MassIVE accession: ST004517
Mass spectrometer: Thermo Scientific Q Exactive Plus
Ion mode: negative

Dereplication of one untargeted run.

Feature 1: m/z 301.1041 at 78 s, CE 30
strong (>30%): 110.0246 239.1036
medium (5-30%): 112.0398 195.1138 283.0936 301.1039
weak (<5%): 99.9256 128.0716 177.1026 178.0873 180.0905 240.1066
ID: Ion C12H17N2O7-, likely [M-H]- of C12H18N2O7; structure open. Estimated probability 0.83.
Chance of each structure for C12H18N2O7 [M-H]-: NC(CCCCN1C(=O)CC(O)(CC(=O)O)C1=O)C(=O)O, p=0.17 | NCCCCC1OC(=O)CC2(O)CC(=O)OC1(N)OC2=O, p=0.03 | not listed, p=0.80
Peak assignments: 301.1039 C12H17N2O7- precursor | 283.0936 C12H15N2O6- (loss of H2O) | 239.1036 C11H15N2O4- (loss of CH2O3) | 195.1138 C10H15N2O2- (loss of C2H2O5) | 112.0398 C5H6NO2- (loss of C7H11NO5) | 110.0246 C5H4NO2- (loss of C7H13NO5)

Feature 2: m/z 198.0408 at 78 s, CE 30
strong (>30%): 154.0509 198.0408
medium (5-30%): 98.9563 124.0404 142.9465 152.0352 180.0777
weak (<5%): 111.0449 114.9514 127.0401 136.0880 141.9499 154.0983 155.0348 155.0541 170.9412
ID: The ion is C8H8NO5-. Estimated probability 1.00.
Peak assignments: 198.0408 C8H8NO5- precursor | 155.0348 C7H7O4- (loss of HNCO) | 154.0509 C7H8NO3- (loss of CO2) | 152.0352 C7H6NO3- (loss of CH2O2) | 127.0401 C6H7O3- (loss of C2HNO2) | 124.0404 C6H6NO2- (loss of C2H2O3) | 111.0449 C6H7O2- (loss of C2HNO3)

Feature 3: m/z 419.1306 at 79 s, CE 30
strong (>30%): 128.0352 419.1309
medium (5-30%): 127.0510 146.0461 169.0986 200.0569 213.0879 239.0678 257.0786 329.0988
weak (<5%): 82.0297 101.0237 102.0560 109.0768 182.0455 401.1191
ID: Ion C16H23N2O11-, likely [M-H]- of C16H24N2O11; structure open. Estimated probability 0.97.
Chance of each structure for C16H24N2O11 [M-H]-: O=C(O)CCC(NC(=O)C1CCC(=O)N1CC1(O)OC(CO)C(O)C1O)C(=O)O (in silico), p=0.13 | not listed, p=0.87
Peak assignments: 419.1309 C16H23N2O11- precursor | 329.0988 C13H17N2O8- (loss of C3H6O3) | 257.0786 C10H13N2O6- (loss of C6H10O5) | 239.0678 C10H11N2O5- (loss of C6H12O6) | 213.0879 C9H13N2O4- | 200.0569 C8H10NO5- | 182.0455 C8H8NO4- | 169.0986 C8H13N2O2- | 146.0461 C5H8NO4- | 128.0352 C5H6NO3- | 127.0510 C5H7N2O2- | 82.0297 C4H4NO-

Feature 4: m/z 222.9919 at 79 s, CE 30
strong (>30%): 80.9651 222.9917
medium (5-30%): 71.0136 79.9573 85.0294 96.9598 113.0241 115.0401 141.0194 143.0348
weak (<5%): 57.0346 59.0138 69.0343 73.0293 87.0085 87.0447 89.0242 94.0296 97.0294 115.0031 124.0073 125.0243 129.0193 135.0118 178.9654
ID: Ion C6H7O7S-, likely [M-H]- of C6H8O7S; structure open. Estimated probability 0.99.
Peak assignments: 222.9917 C6H7O7S- precursor | 178.9654 C4H3O6S- (loss of C2H4O) | 143.0348 C6H7O4- (loss of SO3) | 141.0194 C6H5O4- (loss of H2O3S) | 135.0118 C4H7O3S- (loss of C2O4) | 129.0193 C5H5O4- (loss of CH2O3S) | 125.0243 C6H5O3- (loss of H2O4S) | 115.0401 C5H7O3- (loss of CO4S) | 115.0031 C4H3O4- (loss of C2H4O3S) | 113.0241 C5H5O3- (loss of CH2O4S) | 97.0294 C5H5O2- (loss of CH2O5S) | 96.9598 HO4S- (loss of C6H6O3) | 87.0447 C4H7O2- (loss of C2O5S) | 87.0085 C3H3O3- (loss of C3H4O4S) | 85.0294 C4H5O2- (loss of C2H2O5S) | 80.9651 HO3S- (loss of C6H6O4) | 73.0293 C3H5O2- (loss of C3H2O5S) | 71.0136 C3H3O2- (loss of C3H4O5S) | 69.0343 C4H5O- (loss of C2H2O6S) | 59.0138 C2H3O2- (loss of C4H4O5S) | 57.0346 C3H5O- (loss of C3H2O6S)

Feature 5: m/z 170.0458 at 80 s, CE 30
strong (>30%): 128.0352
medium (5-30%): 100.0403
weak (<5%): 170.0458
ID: The ion is C7H8NO4-. May be an in-source fragment. Estimated probability 1.00.
Peak assignments: 170.0458 C7H8NO4- precursor | 128.0352 C5H6NO3- (loss of C2H2O) | 100.0403 C4H6NO2- (loss of C3H2O2)

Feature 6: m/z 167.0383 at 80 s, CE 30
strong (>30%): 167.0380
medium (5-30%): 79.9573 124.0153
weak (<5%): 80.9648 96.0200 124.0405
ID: Ion C5H11O4S-, likely [M-H]- of C5H12O4S; structure open. Likely class: Organic sulfonic acids and derivatives. Estimated probability 0.98.
Chance of each structure for C5H12O4S [M-H]-: 3-hydroxy-2,2-dimethylpropane-1-sulfonic acid, CC(C)(CO)CS(=O)(=O)O, p=0.13 | 4-hydroxypentane-1-sulfonic acid, CC(O)CCCS(=O)(=O)O, p=0.04 | 4-hydroxy-3-methylbutane-2-sulfonic acid, CC(CO)C(C)S(=O)(=O)O, p=0.04 | 4-hydroxy-2-methylbutane-1-sulfonic acid, CC(CCO)CS(=O)(=O)O, p=0.04 | not listed, p=0.75
Peak assignments: 167.0380 C5H11O4S- precursor | 80.9648 HO3S- (loss of C5H10O)

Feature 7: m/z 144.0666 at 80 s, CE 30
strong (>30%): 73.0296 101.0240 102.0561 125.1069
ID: The ion is C6H10NO3-. May be an in-source fragment. Estimated probability 1.00.
Peak assignments: 102.0561 C4H8NO2- (loss of C2H2O) | 101.0240 C4H5O3- (loss of C2H5N) | 73.0296 C3H5O2- (loss of C3H5NO)

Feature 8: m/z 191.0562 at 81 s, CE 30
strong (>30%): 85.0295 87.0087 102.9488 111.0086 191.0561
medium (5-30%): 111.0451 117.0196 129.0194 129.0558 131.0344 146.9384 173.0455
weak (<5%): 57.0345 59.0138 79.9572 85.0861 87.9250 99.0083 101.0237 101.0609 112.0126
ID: The ion is C7H11O6-. Estimated probability 1.00.
Peak assignments: 191.0561 C7H11O6- precursor | 173.0455 C7H9O5- (loss of H2O) | 131.0344 C5H7O4- (loss of C2H4O2) | 129.0558 C6H9O3- (loss of CH2O3) | 129.0194 C5H5O4- (loss of C2H6O2) | 117.0196 C4H5O4- (loss of C3H6O2) | 111.0451 C6H7O2- (loss of CH4O4) | 111.0086 C5H3O3- (loss of C2H8O3) | 101.0609 C5H9O2- (loss of C2H2O4) | 101.0237 C4H5O3- (loss of C3H6O3) | 87.0087 C3H3O3- (loss of C4H8O3) | 85.0295 C4H5O2- (loss of C3H6O4) | 59.0138 C2H3O2- (loss of C5H8O4) | 57.0345 C3H5O- (loss of C4H6O5)
